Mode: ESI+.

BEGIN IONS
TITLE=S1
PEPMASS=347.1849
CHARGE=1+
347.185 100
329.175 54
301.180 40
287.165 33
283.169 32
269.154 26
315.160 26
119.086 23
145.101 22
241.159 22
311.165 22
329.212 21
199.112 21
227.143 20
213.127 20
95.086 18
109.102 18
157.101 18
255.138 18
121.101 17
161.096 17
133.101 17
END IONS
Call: The ion is C20H27O5+. Observed at 8.8 min.
Peak formulas, by exact mass: 95.086 C7H11+ | 109.102 C8H13+ | 119.086 C9H11+ | 199.112 C14H15O+ | 213.127 C15H17O+ | 227.143 C16H19O+ | 241.159 C17H21O+ | 255.138 C17H19O2+ | 269.154 C18H21O2+ | 283.169 C19H23O2+ | 287.165 C18H23O3+ | 301.180 C19H25O3+ | 311.165 C20H23O3+ | 315.160 C19H23O4+ | 329.175 C20H25O4+ | 347.185 C20H27O5+ precursor

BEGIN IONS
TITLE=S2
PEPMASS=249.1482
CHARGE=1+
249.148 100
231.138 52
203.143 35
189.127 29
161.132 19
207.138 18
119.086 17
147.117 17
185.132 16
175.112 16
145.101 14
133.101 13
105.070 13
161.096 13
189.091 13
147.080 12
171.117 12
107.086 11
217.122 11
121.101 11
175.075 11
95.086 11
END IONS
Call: The ion is C15H21O3+. Observed at 8.8 min.
Peak formulas, by exact mass: 95.086 C7H11+ | 105.070 C8H9+ | 107.086 C8H11+ | 119.086 C9H11+ | 147.080 C10H11O+ | 147.117 C11H15+ | 161.132 C12H17+ | 171.117 C13H15+ | 175.075 C11H11O2+ | 175.112 C12H15O+ | 185.132 C14H17+ | 189.091 C12H13O2+ | 189.127 C13H17O+ | 203.143 C14H19O+ | 207.138 C13H19O2+ | 217.122 C14H17O2+ | 231.138 C15H19O2+ | 249.148 C15H21O3+ precursor

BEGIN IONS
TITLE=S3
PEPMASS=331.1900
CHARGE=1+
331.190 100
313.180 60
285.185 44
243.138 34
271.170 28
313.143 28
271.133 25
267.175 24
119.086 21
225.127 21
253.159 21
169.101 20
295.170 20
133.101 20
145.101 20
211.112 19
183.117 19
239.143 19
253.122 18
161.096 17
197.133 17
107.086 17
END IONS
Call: The ion is C20H27O4+. Observed at 8.8 min.
Peak formulas, by exact mass: 107.086 C8H11+ | 119.086 C9H11+ | 169.101 C13H13+ | 183.117 C14H15+ | 197.133 C15H17+ | 211.112 C15H15O+ | 225.127 C16H17O+ | 239.143 C17H19O+ | 243.138 C16H19O2+ | 253.122 C17H17O2+ | 253.159 C18H21O+ | 267.175 C19H23O+ | 271.133 C17H19O3+ | 271.170 C18H23O2+ | 285.185 C19H25O2+ | 295.170 C20H23O2+ | 313.180 C20H25O3+ | 331.190 C20H27O4+ precursor

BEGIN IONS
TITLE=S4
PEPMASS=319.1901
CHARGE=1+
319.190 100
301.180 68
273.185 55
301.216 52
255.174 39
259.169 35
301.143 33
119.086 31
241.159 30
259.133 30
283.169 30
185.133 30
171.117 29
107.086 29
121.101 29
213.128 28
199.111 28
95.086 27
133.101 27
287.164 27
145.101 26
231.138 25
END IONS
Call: The ion is C19H27O4+. Observed at 8.8 min.
Peak formulas, by exact mass: 95.086 C7H11+ | 107.086 C8H11+ | 119.086 C9H11+ | 171.117 C13H15+ | 185.133 C14H17+ | 199.111 C14H15O+ | 213.128 C15H17O+ | 231.138 C15H19O2+ | 241.159 C17H21O+ | 255.174 C18H23O+ | 259.133 C16H19O3+ | 259.169 C17H23O2+ | 273.185 C18H25O2+ | 283.169 C19H23O2+ | 287.164 C18H23O3+ | 301.180 C19H25O3+ | 319.190 C19H27O4+ precursor

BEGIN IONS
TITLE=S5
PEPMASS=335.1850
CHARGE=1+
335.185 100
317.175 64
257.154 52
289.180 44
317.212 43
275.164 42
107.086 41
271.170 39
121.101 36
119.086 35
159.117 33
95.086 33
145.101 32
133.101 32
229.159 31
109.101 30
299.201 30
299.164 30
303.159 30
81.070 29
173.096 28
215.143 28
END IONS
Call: The ion is C19H27O5+. Observed at 8.8 min.
Peak formulas, by exact mass: 81.070 C6H9+ | 95.086 C7H11+ | 107.086 C8H11+ | 109.101 C8H13+ | 119.086 C9H11+ | 215.143 C15H19O+ | 229.159 C16H21O+ | 257.154 C17H21O2+ | 271.170 C18H23O2+ | 275.164 C17H23O3+ | 289.180 C18H25O3+ | 299.164 C19H23O3+ | 303.159 C18H23O4+ | 317.175 C19H25O4+ | 335.185 C19H27O5+ precursor

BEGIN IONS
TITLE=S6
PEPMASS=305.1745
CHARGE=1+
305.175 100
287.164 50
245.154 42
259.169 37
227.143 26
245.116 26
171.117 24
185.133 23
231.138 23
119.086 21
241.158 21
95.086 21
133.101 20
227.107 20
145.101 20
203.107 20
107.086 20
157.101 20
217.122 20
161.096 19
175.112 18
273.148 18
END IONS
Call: The ion is C18H25O4+. Observed at 8.8 min.
Peak formulas, by exact mass: 95.086 C7H11+ | 107.086 C8H11+ | 119.086 C9H11+ | 171.117 C13H15+ | 175.112 C12H15O+ | 185.133 C14H17+ | 203.107 C13H15O2+ | 217.122 C14H17O2+ | 227.107 C15H15O2+ | 227.143 C16H19O+ | 231.138 C15H19O2+ | 241.158 C17H21O+ | 245.116 C15H17O3+ | 245.154 C16H21O2+ | 259.169 C17H23O2+ | 273.148 C17H21O3+ | 287.164 C18H23O3+ | 305.175 C18H25O4+ precursor

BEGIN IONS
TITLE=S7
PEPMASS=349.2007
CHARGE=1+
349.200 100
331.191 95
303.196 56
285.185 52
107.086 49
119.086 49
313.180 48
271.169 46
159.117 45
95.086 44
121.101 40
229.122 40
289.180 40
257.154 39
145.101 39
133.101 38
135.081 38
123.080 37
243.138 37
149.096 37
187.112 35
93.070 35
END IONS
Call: Ion C20H29O5+, likely [M+H]+ of C20H28O5; structure open. Observed at 8.8 min.
Peak formulas, by exact mass: 93.070 C7H9+ | 95.086 C7H11+ | 107.086 C8H11+ | 119.086 C9H11+ | 187.112 C13H15O+ | 229.122 C15H17O2+ | 243.138 C16H19O2+ | 257.154 C17H21O2+ | 271.169 C18H23O2+ | 285.185 C19H25O2+ | 289.180 C18H25O3+ | 303.196 C19H27O3+ | 313.180 C20H25O3+ | 331.191 C20H27O4+ | 349.200 C20H29O5+ precursor

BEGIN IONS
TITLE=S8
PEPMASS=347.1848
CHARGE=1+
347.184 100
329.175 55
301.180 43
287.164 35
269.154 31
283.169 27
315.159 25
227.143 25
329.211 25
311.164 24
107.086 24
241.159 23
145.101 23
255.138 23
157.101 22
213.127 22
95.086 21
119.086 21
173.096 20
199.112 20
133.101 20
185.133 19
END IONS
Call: The ion is C20H27O5+. Observed at 8.9 min.
Peak formulas, by exact mass: 95.086 C7H11+ | 107.086 C8H11+ | 119.086 C9H11+ | 185.133 C14H17+ | 199.112 C14H15O+ | 213.127 C15H17O+ | 227.143 C16H19O+ | 241.159 C17H21O+ | 255.138 C17H19O2+ | 269.154 C18H21O2+ | 283.169 C19H23O2+ | 287.164 C18H23O3+ | 301.180 C19H25O3+ | 311.164 C20H23O3+ | 315.159 C19H23O4+ | 329.175 C20H25O4+ | 347.184 C20H27O5+ precursor

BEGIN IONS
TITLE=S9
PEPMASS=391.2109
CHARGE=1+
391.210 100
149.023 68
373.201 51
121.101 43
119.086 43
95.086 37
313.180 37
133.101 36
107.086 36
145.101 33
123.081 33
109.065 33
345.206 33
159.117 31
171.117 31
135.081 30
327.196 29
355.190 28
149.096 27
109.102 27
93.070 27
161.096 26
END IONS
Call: The ion is C22H31O6+. Observed at 8.9 min.
Peak formulas, by exact mass: 93.070 C7H9+ | 95.086 C7H11+ | 107.086 C8H11+ | 109.065 C7H9O+ | 109.102 C8H13+ | 119.086 C9H11+ | 149.023 C8H5O3+ | 171.117 C13H15+ | 313.180 C20H25O3+ | 327.196 C21H27O3+ | 345.206 C21H29O4+ | 355.190 C22H27O4+ | 373.201 C22H29O5+ | 391.210 C22H31O6+ precursor

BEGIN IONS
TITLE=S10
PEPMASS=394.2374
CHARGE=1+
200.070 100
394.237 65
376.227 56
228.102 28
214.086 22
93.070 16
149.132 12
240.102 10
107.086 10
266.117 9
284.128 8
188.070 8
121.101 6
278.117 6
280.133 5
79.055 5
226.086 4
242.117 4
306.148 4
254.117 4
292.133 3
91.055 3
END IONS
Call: The ion is C25H32NO3+. Observed at 8.9 min.
Peak formulas, by exact mass: 79.055 C6H7+ | 93.070 C7H9+ | 107.086 C8H11+ | 149.132 C11H17+ | 188.070 C11H10NO2+ | 200.070 C12H10NO2+ | 214.086 C13H12NO2+ | 226.086 C14H12NO2+ | 228.102 C14H14NO2+ | 240.102 C15H14NO2+ | 266.117 C17H16NO2+ | 278.117 C18H16NO2+ | 280.133 C18H18NO2+ | 284.128 C17H18NO3+ | 376.227 C25H30NO2+ | 394.237 C25H32NO3+ precursor

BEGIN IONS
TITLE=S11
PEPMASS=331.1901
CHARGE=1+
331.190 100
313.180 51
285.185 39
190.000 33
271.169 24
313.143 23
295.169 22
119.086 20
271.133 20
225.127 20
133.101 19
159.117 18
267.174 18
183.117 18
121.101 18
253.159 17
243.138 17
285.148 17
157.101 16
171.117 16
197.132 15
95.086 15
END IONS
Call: The ion is C20H27O4+. Observed at 8.9 min.
Peak formulas, by exact mass: 95.086 C7H11+ | 119.086 C9H11+ | 171.117 C13H15+ | 183.117 C14H15+ | 197.132 C15H17+ | 225.127 C16H17O+ | 243.138 C16H19O2+ | 253.159 C18H21O+ | 267.174 C19H23O+ | 271.133 C17H19O3+ | 271.169 C18H23O2+ | 285.148 C18H21O3+ | 285.185 C19H25O2+ | 295.169 C20H23O2+ | 313.180 C20H25O3+ | 331.190 C20H27O4+ precursor

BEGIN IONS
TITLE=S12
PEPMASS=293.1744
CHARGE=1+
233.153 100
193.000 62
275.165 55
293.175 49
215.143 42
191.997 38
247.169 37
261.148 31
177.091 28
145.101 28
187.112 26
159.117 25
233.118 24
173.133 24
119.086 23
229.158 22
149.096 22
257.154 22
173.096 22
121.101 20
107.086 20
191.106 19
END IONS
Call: The ion is C17H25O4+. Observed at 8.9 min.
Peak formulas, by exact mass: 107.086 C8H11+ | 119.086 C9H11+ | 173.133 C13H17+ | 177.091 C11H13O2+ | 187.112 C13H15O+ | 191.106 C12H15O2+ | 215.143 C15H19O+ | 229.158 C16H21O+ | 233.118 C14H17O3+ | 233.153 C15H21O2+ | 247.169 C16H23O2+ | 257.154 C17H21O2+ | 261.148 C16H21O3+ | 275.165 C17H23O3+ | 293.175 C17H25O4+ precursor

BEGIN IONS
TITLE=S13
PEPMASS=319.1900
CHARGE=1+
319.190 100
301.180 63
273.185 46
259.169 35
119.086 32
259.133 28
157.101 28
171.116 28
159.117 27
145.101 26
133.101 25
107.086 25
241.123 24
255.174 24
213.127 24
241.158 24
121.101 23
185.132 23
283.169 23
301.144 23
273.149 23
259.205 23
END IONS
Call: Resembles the [M+H]+ spectrum of parthenolide (C=C1C(=O)OC2C1CCC(C)=CCCC1(C)OC21, m/z 249.1485); the precursor differs by +C4H6O. Formula C19H26O4, [M+H]+. The formula is firmer than the structure. Observed at 8.9 min.
Peak formulas, by exact mass: 107.086 C8H11+ | 119.086 C9H11+ | 171.116 C13H15+ | 185.132 C14H17+ | 213.127 C15H17O+ | 241.123 C16H17O2+ | 241.158 C17H21O+ | 255.174 C18H23O+ | 259.133 C16H19O3+ | 259.169 C17H23O2+ | 273.149 C17H21O3+ | 273.185 C18H25O2+ | 283.169 C19H23O2+ | 301.180 C19H25O3+ | 319.190 C19H27O4+ precursor

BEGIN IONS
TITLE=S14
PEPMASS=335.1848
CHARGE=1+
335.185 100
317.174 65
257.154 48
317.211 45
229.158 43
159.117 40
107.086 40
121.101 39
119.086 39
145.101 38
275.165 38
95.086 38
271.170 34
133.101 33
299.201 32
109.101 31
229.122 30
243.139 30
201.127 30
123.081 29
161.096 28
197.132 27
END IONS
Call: The ion is C19H27O5+. Observed at 8.9 min.
Peak formulas, by exact mass: 95.086 C7H11+ | 107.086 C8H11+ | 109.101 C8H13+ | 119.086 C9H11+ | 197.132 C15H17+ | 201.127 C14H17O+ | 229.122 C15H17O2+ | 229.158 C16H21O+ | 243.139 C16H19O2+ | 257.154 C17H21O2+ | 271.170 C18H23O2+ | 275.165 C17H23O3+ | 317.174 C19H25O4+ | 335.185 C19H27O5+ precursor

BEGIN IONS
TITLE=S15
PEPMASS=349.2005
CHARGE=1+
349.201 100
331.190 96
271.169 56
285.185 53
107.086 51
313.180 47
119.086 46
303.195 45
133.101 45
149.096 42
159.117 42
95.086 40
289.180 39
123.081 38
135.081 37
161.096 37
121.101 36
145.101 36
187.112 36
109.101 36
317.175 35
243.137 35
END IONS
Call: Ion C20H29O5+, likely [M+H]+ of C20H28O5; structure open. Observed at 8.9 min.
Peak formulas, by exact mass: 95.086 C7H11+ | 107.086 C8H11+ | 109.101 C8H13+ | 119.086 C9H11+ | 187.112 C13H15O+ | 243.137 C16H19O2+ | 271.169 C18H23O2+ | 285.185 C19H25O2+ | 289.180 C18H25O3+ | 303.195 C19H27O3+ | 313.180 C20H25O3+ | 317.175 C19H25O4+ | 331.190 C20H27O4+ | 349.201 C20H29O5+ precursor

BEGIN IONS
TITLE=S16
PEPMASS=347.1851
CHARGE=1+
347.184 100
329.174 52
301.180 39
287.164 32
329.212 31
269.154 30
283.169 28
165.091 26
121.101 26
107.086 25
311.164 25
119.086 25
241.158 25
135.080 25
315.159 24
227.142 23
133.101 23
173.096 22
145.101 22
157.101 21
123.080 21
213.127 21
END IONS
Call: The ion is C20H27O5+. Observed at 8.9 min.
Peak formulas, by exact mass: 107.086 C8H11+ | 119.086 C9H11+ | 165.091 C10H13O2+ | 213.127 C15H17O+ | 227.142 C16H19O+ | 241.158 C17H21O+ | 269.154 C18H21O2+ | 283.169 C19H23O2+ | 287.164 C18H23O3+ | 301.180 C19H25O3+ | 311.164 C20H23O3+ | 315.159 C19H23O4+ | 329.174 C20H25O4+ | 347.184 C20H27O5+ precursor

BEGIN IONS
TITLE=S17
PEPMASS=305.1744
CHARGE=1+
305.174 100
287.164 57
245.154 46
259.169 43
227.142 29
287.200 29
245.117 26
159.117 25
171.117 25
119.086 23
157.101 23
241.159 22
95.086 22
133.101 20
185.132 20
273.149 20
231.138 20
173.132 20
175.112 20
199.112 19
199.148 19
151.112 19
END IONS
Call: The ion is C18H25O4+. Observed at 9.0 min.
Peak formulas, by exact mass: 95.086 C7H11+ | 119.086 C9H11+ | 151.112 C10H15O+ | 171.117 C13H15+ | 173.132 C13H17+ | 175.112 C12H15O+ | 185.132 C14H17+ | 199.112 C14H15O+ | 199.148 C15H19+ | 227.142 C16H19O+ | 231.138 C15H19O2+ | 241.159 C17H21O+ | 245.117 C15H17O3+ | 245.154 C16H21O2+ | 259.169 C17H23O2+ | 273.149 C17H21O3+ | 287.164 C18H23O3+ | 305.174 C18H25O4+ precursor

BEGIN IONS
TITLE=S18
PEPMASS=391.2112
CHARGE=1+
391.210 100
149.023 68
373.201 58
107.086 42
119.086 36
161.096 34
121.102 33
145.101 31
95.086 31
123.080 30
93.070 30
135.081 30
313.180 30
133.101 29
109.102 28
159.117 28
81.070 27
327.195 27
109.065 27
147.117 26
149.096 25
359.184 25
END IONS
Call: The ion is C22H31O6+. Observed at 9.0 min.
Peak formulas, by exact mass: 81.070 C6H9+ | 93.070 C7H9+ | 95.086 C7H11+ | 107.086 C8H11+ | 109.065 C7H9O+ | 109.102 C8H13+ | 119.086 C9H11+ | 147.117 C11H15+ | 149.023 C8H5O3+ | 313.180 C20H25O3+ | 327.195 C21H27O3+ | 373.201 C22H29O5+ | 391.210 C22H31O6+ precursor

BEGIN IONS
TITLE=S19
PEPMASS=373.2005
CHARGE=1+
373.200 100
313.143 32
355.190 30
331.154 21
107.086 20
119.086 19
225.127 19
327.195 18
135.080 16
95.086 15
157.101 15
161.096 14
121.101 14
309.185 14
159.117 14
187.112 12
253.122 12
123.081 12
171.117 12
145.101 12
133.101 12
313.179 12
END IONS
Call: The ion is C22H29O5+. Observed at 9.0 min.
Peak formulas, by exact mass: 95.086 C7H11+ | 107.086 C8H11+ | 119.086 C9H11+ | 171.117 C13H15+ | 187.112 C13H15O+ | 225.127 C16H17O+ | 253.122 C17H17O2+ | 309.185 C21H25O2+ | 313.143 C19H21O4+ | 313.179 C20H25O3+ | 327.195 C21H27O3+ | 331.154 C19H23O5+ | 355.190 C22H27O4+ | 373.200 C22H29O5+ precursor

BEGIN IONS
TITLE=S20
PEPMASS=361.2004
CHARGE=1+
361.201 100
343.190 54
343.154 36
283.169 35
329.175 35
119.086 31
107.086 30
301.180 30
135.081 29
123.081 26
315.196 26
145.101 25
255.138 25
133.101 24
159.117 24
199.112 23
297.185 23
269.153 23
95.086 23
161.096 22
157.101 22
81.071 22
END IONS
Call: The ion is C21H29O5+. Observed at 9.0 min.
Peak formulas, by exact mass: 81.071 C6H9+ | 95.086 C7H11+ | 107.086 C8H11+ | 119.086 C9H11+ | 199.112 C14H15O+ | 255.138 C17H19O2+ | 269.153 C18H21O2+ | 283.169 C19H23O2+ | 297.185 C20H25O2+ | 301.180 C19H25O3+ | 315.196 C20H27O3+ | 329.175 C20H25O4+ | 343.190 C21H27O4+ | 361.201 C21H29O5+ precursor

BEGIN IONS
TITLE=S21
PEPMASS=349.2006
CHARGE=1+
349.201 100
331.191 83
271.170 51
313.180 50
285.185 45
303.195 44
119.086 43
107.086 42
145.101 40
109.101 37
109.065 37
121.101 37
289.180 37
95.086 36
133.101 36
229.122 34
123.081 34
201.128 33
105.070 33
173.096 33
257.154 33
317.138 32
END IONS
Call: Ion C20H29O5+, likely [M+H]+ of C20H28O5; structure open. Observed at 9.0 min.
Peak formulas, by exact mass: 95.086 C7H11+ | 105.070 C8H9+ | 107.086 C8H11+ | 109.065 C7H9O+ | 109.101 C8H13+ | 119.086 C9H11+ | 201.128 C14H17O+ | 229.122 C15H17O2+ | 257.154 C17H21O2+ | 271.170 C18H23O2+ | 285.185 C19H25O2+ | 289.180 C18H25O3+ | 303.195 C19H27O3+ | 313.180 C20H25O3+ | 331.191 C20H27O4+ | 349.201 C20H29O5+ precursor

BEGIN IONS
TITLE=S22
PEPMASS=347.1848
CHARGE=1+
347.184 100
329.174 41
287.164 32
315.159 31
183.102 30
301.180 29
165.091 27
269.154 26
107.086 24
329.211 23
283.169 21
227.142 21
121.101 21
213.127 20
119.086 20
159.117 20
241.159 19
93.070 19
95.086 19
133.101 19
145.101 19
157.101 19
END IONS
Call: The ion is C20H27O5+. Observed at 9.0 min.
Peak formulas, by exact mass: 93.070 C7H9+ | 95.086 C7H11+ | 107.086 C8H11+ | 119.086 C9H11+ | 165.091 C10H13O2+ | 183.102 C10H15O3+ | 213.127 C15H17O+ | 227.142 C16H19O+ | 241.159 C17H21O+ | 269.154 C18H21O2+ | 283.169 C19H23O2+ | 287.164 C18H23O3+ | 301.180 C19H25O3+ | 315.159 C19H23O4+ | 329.174 C20H25O4+ | 347.184 C20H27O5+ precursor

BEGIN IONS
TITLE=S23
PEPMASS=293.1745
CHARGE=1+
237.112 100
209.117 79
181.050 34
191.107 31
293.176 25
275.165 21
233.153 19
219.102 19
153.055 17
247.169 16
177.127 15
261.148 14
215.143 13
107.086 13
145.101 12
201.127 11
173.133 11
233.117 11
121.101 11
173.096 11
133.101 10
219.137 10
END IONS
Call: The ion is C17H25O4+. Observed at 9.1 min.
Peak formulas, by exact mass: 107.086 C8H11+ | 153.055 C8H9O3+ | 173.133 C13H17+ | 177.127 C12H17O+ | 181.050 C9H9O4+ | 191.107 C12H15O2+ | 201.127 C14H17O+ | 209.117 C12H17O3+ | 215.143 C15H19O+ | 219.102 C13H15O3+ | 219.137 C14H19O2+ | 233.117 C14H17O3+ | 233.153 C15H21O2+ | 237.112 C13H17O4+ | 247.169 C16H23O2+ | 261.148 C16H21O3+ | 275.165 C17H23O3+ | 293.176 C17H25O4+ precursor

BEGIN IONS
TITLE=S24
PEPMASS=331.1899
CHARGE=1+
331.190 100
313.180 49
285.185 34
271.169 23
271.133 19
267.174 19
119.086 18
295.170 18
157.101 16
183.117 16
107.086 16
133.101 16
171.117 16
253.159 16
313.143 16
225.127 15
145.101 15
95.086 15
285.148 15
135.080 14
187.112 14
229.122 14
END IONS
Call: The ion is C20H27O4+. Observed at 9.1 min.
Peak formulas, by exact mass: 95.086 C7H11+ | 107.086 C8H11+ | 119.086 C9H11+ | 171.117 C13H15+ | 183.117 C14H15+ | 187.112 C13H15O+ | 225.127 C16H17O+ | 229.122 C15H17O2+ | 253.159 C18H21O+ | 267.174 C19H23O+ | 271.133 C17H19O3+ | 271.169 C18H23O2+ | 285.148 C18H21O3+ | 285.185 C19H25O2+ | 295.170 C20H23O2+ | 313.180 C20H25O3+ | 331.190 C20H27O4+ precursor

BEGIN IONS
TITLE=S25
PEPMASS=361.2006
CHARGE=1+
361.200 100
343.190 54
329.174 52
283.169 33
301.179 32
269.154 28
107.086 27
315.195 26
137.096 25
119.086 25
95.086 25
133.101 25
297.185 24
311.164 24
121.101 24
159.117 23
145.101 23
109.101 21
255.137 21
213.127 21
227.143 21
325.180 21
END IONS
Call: The ion is C21H29O5+. Observed at 9.1 min.
Peak formulas, by exact mass: 95.086 C7H11+ | 107.086 C8H11+ | 109.101 C8H13+ | 119.086 C9H11+ | 137.096 C9H13O+ | 213.127 C15H17O+ | 227.143 C16H19O+ | 269.154 C18H21O2+ | 283.169 C19H23O2+ | 297.185 C20H25O2+ | 301.179 C19H25O3+ | 311.164 C20H23O3+ | 315.195 C20H27O3+ | 325.180 C21H25O3+ | 329.174 C20H25O4+ | 343.190 C21H27O4+ | 361.200 C21H29O5+ precursor

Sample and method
Source given for the study: environmental samples
Acquired on: Q Exactive
Preparation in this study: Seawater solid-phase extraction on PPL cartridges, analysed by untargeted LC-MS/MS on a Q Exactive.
Material: coastal sea water DOM
Extract: PPL solid-phase extraction
Dataset: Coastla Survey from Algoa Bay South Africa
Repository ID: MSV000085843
